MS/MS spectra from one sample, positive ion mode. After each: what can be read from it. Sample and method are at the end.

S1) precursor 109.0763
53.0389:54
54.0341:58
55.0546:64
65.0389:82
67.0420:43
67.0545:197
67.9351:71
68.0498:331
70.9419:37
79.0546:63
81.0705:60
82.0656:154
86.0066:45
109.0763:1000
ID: Composition C6H9N2+; not identified further. Likely class: Diazines. RT = 12.7 min.
Peaks: 53.0389 C4H5+ | 54.0341 C3H4N+ | 55.0546 C4H7+ | 65.0389 C5H5+ | 67.0545 C5H7+ | 68.0498 C4H6N+ | 82.0656 C5H8N+ | 109.0763 precursor

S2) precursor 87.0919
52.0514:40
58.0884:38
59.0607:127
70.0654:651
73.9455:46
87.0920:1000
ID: Composition C4H11N2+; not identified further. RT = 12.7 min.
Peaks: 59.0607 C2H7N2+ | 70.0654 C4H8N+ | 87.0920 precursor

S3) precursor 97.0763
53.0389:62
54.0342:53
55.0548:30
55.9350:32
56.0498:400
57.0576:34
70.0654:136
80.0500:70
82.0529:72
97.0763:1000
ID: Composition C5H9N2+; not identified further. RT = 12.7 min.
Peaks: 53.0389 C4H5+ | 54.0342 C3H4N+ | 55.0548 C4H7+ | 56.0498 C3H6N+ | 70.0654 C4H8N+ | 80.0500 C5H6N+ | 97.0763 precursor

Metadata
MS platform: Orbitrap Fusion Lumos
Study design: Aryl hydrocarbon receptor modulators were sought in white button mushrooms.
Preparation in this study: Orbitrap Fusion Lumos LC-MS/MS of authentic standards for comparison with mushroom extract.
Run type: standard
Material: benzothiazole
Title: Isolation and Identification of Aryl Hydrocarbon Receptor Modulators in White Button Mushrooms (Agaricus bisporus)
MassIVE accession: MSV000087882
